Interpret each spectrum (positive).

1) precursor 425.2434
* 91.8833; 4
* 94.0290; 20 "C5H4NO+"
* 124.8571; 4
* 144.0436; 7 "C9H6NO+"
* 178.0492; 17 "C9H8NO3+"
* 191.0824; 4 "C10H11N2O2+"
* 248.2003; 40 "C16H26NO+"
* 300.1948; 54 "C19H26NO2+"
* 304.2260; 4 "C19H30NO2+"
* 316.1920; 7 "C19H26NO3+"
* 326.1739; 5 "C20H24NO3+ (C5H9NO lost)"
* 332.2207; 100 "C20H30NO3+ (C5H3NO lost)"
* 349.2284; 7 "C23H29N2O+ (C2H4O3 lost)"
* 351.2048; 4 "C22H27N2O2+ (C3H6O2 lost)"
* 358.1995; 21 "C21H28NO4+ (C4H5N lost)"
* 365.2206; 6 "C23H29N2O2+ (C2H4O2 lost)"
* 366.2295; 23
* 381.2520; 19 "C24H33N2O2+ (CO2 lost)"
* 393.2158; 64 "C24H29N2O3+ (CH4O lost)"
* 398.4788; 4
* 407.2320; 87 "C25H31N2O3+ (H2O lost)"
* 425.2425; 41 "C25H33N2O4+ precursor"
Which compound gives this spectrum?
Ion formula C25H33N2O4+; adduct and structure open. Confidence 0.94. Retention time: 76.3 min.

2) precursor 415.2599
* 57.0708; 7 "C4H9+"
* 71.0863; 10 "C5H11+"
* 81.0709; 11 "C6H9+"
* 95.0859; 10 "C7H11+"
* 119.0864; 7 "C9H11+"
* 123.1168; 8 "C9H15+"
* 161.0711; 13 "C9H9N2O+"
* 176.0822; 6
* 187.0865; 52 "C11H11N2O+"
* 199.0500; 19 "C11H7N2O2+"
* 213.0639; 8 "C12H9N2O2+"
* 214.0731; 92
* 215.0817; 29 "C12H11N2O2+"
* 306.2052; 20 "C18H28NO3+"
* 351.2430; 11 "C23H31N2O+ (CH2O2 + H2O lost)"
* 369.2529; 9 "C23H33N2O2+ (CH2O2 lost)"
* 379.2408; 7
* 397.2474; 100 "C24H33N2O3+ (H2O lost)"
Best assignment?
Best formula C24H34N2O4 as [M+H]+; not identified further. Retention time: 76.6 min.

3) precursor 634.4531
* 57.0708; 16 "C4H9+ (*CCCC)"
* 71.0862; 35 "C5H11+ (*CCCCC)"
* 76.1025; 5
* 85.1017; 24 "C6H13+ (*CCCCCC)"
* 87.0447; 16 "C4H7O2+"
* 89.0601; 100 "C4H9O2+ (*CCOCCO)"
* 91.8838; 10
* 121.0649; 17 "C8H9O+"
* 133.0858; 45 "C6H13O3+ (*CCOCCOCCO)"
* 135.0797; 5 "C9H11O+"
* 147.0803; 10 "C10H11O+"
* 149.0960; 7 "C10H13O+"
* 165.0909; 16 "C10H13O2+"
* 177.1116; 8 "C8H17O4+ (*CCOCCOCCOCCO)"
* 188.2003; 5
* 243.9172; 5
* 247.2056; 22 "C17H27O+ (*CCOc1ccc(CCCCCCCCC)cc1)"
* 291.2305; 33 "C19H31O2+ (*CCOCCOc1ccc(CCCCCCCCC)cc1)"
* 488.0646; 6
Which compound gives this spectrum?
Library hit: Nonoxynol-9; C33H60O10; [M+NH4]+; CCCCCCCCCc1ccc(OCCOCCOCCOCCOCCOCCOCCOCCOCCO)cc1. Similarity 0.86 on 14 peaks. Retention time: 76.8 min.

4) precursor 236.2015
* 91.8839; 6
* 96.0448; 41 "C5H6NO+"
* 120.0809; 6 "C8H10N+"
* 124.0376; 5
* 148.8689; 5
* 196.8331; 6
* 218.0894; 12
* 236.2005; 100 "C15H26NO+ precursor"
What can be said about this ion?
Ion formula C15H26NO+; adduct and structure open. Confidence 0.99. Retention time: 77.0 min.

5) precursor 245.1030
* 70.0659; 28 "C4H8N+"
* 83.0497; 100 "C5H7O+"
* 91.8840; 3
* 98.0603; 8 "C5H8NO+"
* 113.0599; 14 "C6H9O2+"
* 120.0808; 40 "C8H10N+"
* 154.0735; 6
* 203.0911; 4
* 217.1331; 3
* 245.1010; 20 "C12H13N4O2+ precursor"
What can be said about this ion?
Formula only (level 4): ion C12H13N4O2+; adduct uncertain. Retention time: 77.0 min.

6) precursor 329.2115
* 171.0802; 4 "C12H11O+"
* 187.1112; 100 "C13H15O+"
* 199.1120; 6 "C14H15O+"
* 213.1273; 7 "C15H17O+"
* 227.1432; 11 "C16H19O+"
* 269.1889; 16 "C19H25O+ (C2H4O2 lost)"
* 329.2118; 6 "C21H29O3+ precursor"
What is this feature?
Ion C21H29O3+, likely [M+H]+ of C21H28O3; structure open. Class: Prenol lipids. Confidence 0.99. Retention time: 77.0 min.
Structure candidates for C21H28O3 [M+H]+, most likely first: 0.49 methyl 7-oxodehydroabietate, COC(=O)C1(C)CCCC2(C)c3ccc(C(C)C)cc3C(=O)CC12; 0.14 COC(=O)C1(C)CCCC2(C)c3cc(O)c(C(C)C)cc3C=CC12; 0.06 C=C(C)c1cc(O)cc2c1CCC1C(C)(C(=O)OC)CCCC21C; 0.31 not listed

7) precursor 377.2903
* 57.0707; 9 "C4H9+"
* 70.0481; 4
* 71.0862; 11 "C5H11+"
* 85.1017; 8 "C6H13+"
* 87.0445; 100 "C4H7O2+"
* 89.0602; 16 "C4H9O2+"
* 167.8557; 4
* 177.1134; 4
* 195.1226; 5 "C8H19O5+"
* 197.8936; 4
* 249.7930; 4
* 332.1087; 4
Identity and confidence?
Ion C20H41O6+, likely [M+H]+ of C20H40O6; structure open. Confidence 0.96. Retention time: 77.5 min.
Structure candidates for C20H40O6 [M+H]+, most likely first: 0.33 2-[2-[2-(2-decoxyethoxy)ethoxy]ethoxy]ethyl acetate, CCCCCCCCCCOCCOCCOCCOCCOC(C)=O; 0.67 not listed

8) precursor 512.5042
* 88.0762; 5 "C4H10NO+"
* 102.0916; 4 "C5H12NO+"
* 256.2627; 100 "C16H34NO+"
* 274.2729; 5 "C16H36NO2+"
* 283.2623; 84 "C18H35O2+"
* 512.5027; 58 "C32H66NO3+ precursor"
Best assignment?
Ion formula C32H66NO3+; adduct and structure open. Confidence 0.99. Retention time: 77.7 min.

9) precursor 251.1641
* 57.0708; 21 "C4H9+"
* 107.0493; 100 "C7H7O+"
* 121.0647; 4 "C8H9O+"
* 149.0594; 28 "C9H9O2+"
* 163.1114; 5 "C11H15O+ (C4H8O2 lost)"
Which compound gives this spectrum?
Ion C15H23O3+, likely [M+H]+ of C15H22O3; structure open. Confidence 1.00. Retention time: 77.7 min.
Structure candidates for C15H22O3 [M+H]+, most likely first: 0.16 ethyl 3-(3-tert-butyl-4-hydroxyphenyl)propanoate, CCOC(=O)CCc1ccc(O)c(C(C)(C)C)c1 (in silico); 0.84 not listed

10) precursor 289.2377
* 57.0706; 15 "C4H9+"
* 57.9780; 5
* 71.0864; 9 "C5H11+"
* 85.1015; 9 "C6H13+"
* 87.0445; 100 "C4H7O2+"
* 154.9756; 7
* 191.1790; 16 "C14H23+ (C2H10O4 lost)"
* 195.1457; 7
* 202.9156; 6
* 248.1999; 18
Which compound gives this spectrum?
Ion C16H33O4+, likely [M+H]+ of C16H32O4; structure open. Confidence 0.98. Retention time: 78.0 min.
Structure candidates for C16H32O4 [M+H]+, most likely first: 0.21 2-(2-decoxyethoxy)ethyl acetate, CCCCCCCCCCOCCOCCOC(C)=O; 0.79 not listed

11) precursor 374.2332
* 192.1378; 6 "C12H18NO+"
* 218.0805; 5 "C12H12NO3+"
* 232.0961; 13 "C13H14NO3+"
* 248.2007; 17 "C16H26NO+"
* 258.1123; 4 "C15H16NO3+"
* 272.1993; 6 "C18H26NO+"
* 286.1443; 5 "C17H20NO3+ (C5H12O lost)"
* 300.1588; 27 "C18H22NO3+ (C4H10O lost)"
* 328.2270; 5 "C21H30NO2+ (CH2O2 lost)"
* 356.2209; 100 "C22H30NO3+ (H2O lost)"
* 374.2310; 30 "C22H32NO4+ precursor"
Annotation?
Ion C22H32NO4+, likely [M+H]+ of C22H31NO4; structure open. Confidence 0.98. Retention time: 78.1 min.

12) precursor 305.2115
* 55.9668; 5
* 56.0215; 5
* 57.0708; 25 "C4H9+"
* 76.9482; 5
* 124.9706; 6
* 147.0437; 21 "C9H7O2+"
* 148.0045; 6
* 165.0540; 7 "C9H9O3+"
* 193.0855; 35 "C11H13O3+"
* 203.1062; 100 "C13H15O2+"
* 204.9798; 6
* 249.1476; 22 "C15H21O3+ (C4H8 lost)"
* 259.1684; 46 "C17H23O2+ (C2H6O lost)"
* 284.7725; 6
Which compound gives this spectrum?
Ion C19H29O3+, likely [M+H]+ of C19H28O3; structure open. Confidence 0.98. Retention time: 78.1 min.
Structure candidates for C19H28O3 [M+H]+, most likely first: 0.28 ethyl (E)-3-(3,5-ditert-butyl-4-hydroxyphenyl)prop-2-enoate, CCOC(=O)C=Cc1cc(C(C)(C)C)c(O)c(C(C)(C)C)c1; 0.72 not listed

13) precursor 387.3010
* 57.0347; 5 "C3H5O+"
* 57.0708; 7 "C4H9+"
* 65.9581; 5
* 71.0865; 6 "C5H11+"
* 75.0450; 8 "C3H7O2+"
* 91.8775; 9
* 161.0707; 59 "C9H9N2O+"
* 162.0783; 100
* 227.8210; 5
* 341.2951; 14 "C23H37N2+ (CH2O2 lost)"
* 359.3037; 26 "C23H39N2O+ (CO lost)"
* 387.3010; 21 "C24H39N2O2+ precursor"
Annotation?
C24H39N2O2+ fits the precursor and fragments; [M+H]+ of C24H38N2O2. Structure not assigned. Retention time: 78.2 min.

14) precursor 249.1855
* 55.0551; 4
* 57.0707; 36 "C4H9+"
* 83.0861; 21 "C6H11+"
* 97.0651; 9 "C6H9O+"
* 109.0646; 4
* 109.1012; 11 "C8H13+"
* 119.0856; 3
* 120.0807; 6
* 137.0598; 8 "C8H9O2+"
* 147.1169; 4 "C11H15+"
* 166.0861; 4
* 193.1219; 100 "C12H17O2+ (C4H8 lost)"
* 249.1817; 25 "C16H25O2+ precursor"
Identity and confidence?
Ion C16H25O2+, likely [M+H]+ of C16H24O2; structure open. Confidence 0.94. Retention time: 78.3 min.

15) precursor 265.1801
* 57.0708; 18 "C4H9+"
* 107.0493; 100 "C7H7O+"
* 121.0649; 3
* 149.0593; 53 "C9H9O2+"
* 149.0961; 5 "C10H13O+"
* 167.0703; 8 "C9H11O3+ (C7H14 lost)"
Best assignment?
Ion C16H25O3+, likely [M+H]+ of C16H24O3; structure open. Confidence 0.98. Retention time: 78.4 min.
Structure candidates for C16H24O3 [M+H]+, most likely first: 0.07 CCCCCCCOC(=O)CCc1ccc(O)cc1 (in silico); 0.04 propyl 3-(3-tert-butyl-4-hydroxyphenyl)propanoate, CCCOC(=O)CCc1ccc(O)c(C(C)(C)C)c1; 0.89 not listed

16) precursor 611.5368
* 70.0659; 33 "C4H8N+"
* 115.0867; 100 "C5H11N2O+"
* 116.0708; 9 "C5H10NO2+"
* 133.0969; 4 "C5H13N2O2+"
* 333.2895; 6 "C21H37N2O+"
* 351.2997; 13 "C21H39N2O2+"
* 352.2830; 9 "C21H38NO3+"
* 357.3099; 4 "C20H41N2O3+"
* 369.3103; 9 "C21H41N2O3+"
Annotation?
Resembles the [M+H]+ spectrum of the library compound (CCCCCCCCCCCCCCC(=O)OC(CCCCCCC)CCCCCCC(=O)NC(CCCN)C(=O)O, m/z 597.5201); the precursor differs by +CH2. 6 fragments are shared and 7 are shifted. That gives C36H70N2O5 ([M+H]+). Suggests one more CH2 (methylated form or homolog). Treat the relationship as a lead only. Retention time: 78.5 min.

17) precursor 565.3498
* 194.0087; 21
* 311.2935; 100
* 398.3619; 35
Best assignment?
Unknown. Retention time: 78.6 min.

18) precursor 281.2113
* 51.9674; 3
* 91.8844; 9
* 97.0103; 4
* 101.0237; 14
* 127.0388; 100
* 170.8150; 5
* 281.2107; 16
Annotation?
Unassigned. Retention time: 78.6 min.

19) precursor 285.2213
* 81.0703; 16 "C6H9+"
* 91.0545; 24 "C7H7+"
* 95.0858; 14 "C7H11+"
* 97.0650; 20 "C6H9O+"
* 105.0700; 16 "C8H9+"
* 107.0857; 15 "C8H11+"
* 117.0700; 22 "C9H9+"
* 121.1011; 21 "C9H13+"
* 123.0804; 12 "C8H11O+"
* 125.0960; 26 "C8H13O+"
* 131.0852; 16 "C10H11+"
* 133.1010; 34 "C10H13+"
* 143.0852; 13 "C11H11+"
* 145.1009; 68 "C11H13+"
* 147.1164; 29 "C11H15+"
* 165.1267; 14 "C11H17O+"
* 169.1010; 13 "C13H13+"
* 187.1474; 40 "C14H19+ (C6H10O lost)"
* 225.1630; 22 "C17H21+ (C3H8O lost)"
* 243.1736; 100 "C17H23O+ (C3H6 lost)"
* 267.2095; 8 "C20H27+ (H2O lost)"
* 285.2196; 14 "C20H29O+ precursor"
What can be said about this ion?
Ion formula C20H29O+; adduct and structure open. Confidence 0.99. Retention time: 78.6 min.

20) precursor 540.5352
* 88.0761; 7 "C4H10NO+"
* 102.0915; 6 "C5H12NO+"
* 256.2626; 100 "C16H34NO+"
* 274.2740; 6 "C16H36NO2+"
* 283.2623; 32 "C18H35O2+"
* 284.2939; 40 "C18H38NO+"
* 311.2934; 81 "C20H39O2+"
* 540.5338; 77 "C34H70NO3+ precursor"
Best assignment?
Ion formula C34H70NO3+; adduct and structure open. Confidence 0.99. Retention time: 78.7 min.

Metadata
Source: Streptomyces coelicolor
MS platform: Diones UltiMate 3000
Preparation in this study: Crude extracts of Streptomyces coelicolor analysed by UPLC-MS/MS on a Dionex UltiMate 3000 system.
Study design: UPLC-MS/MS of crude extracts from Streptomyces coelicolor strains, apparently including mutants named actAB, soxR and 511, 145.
Title: Streptomyces data August 2019
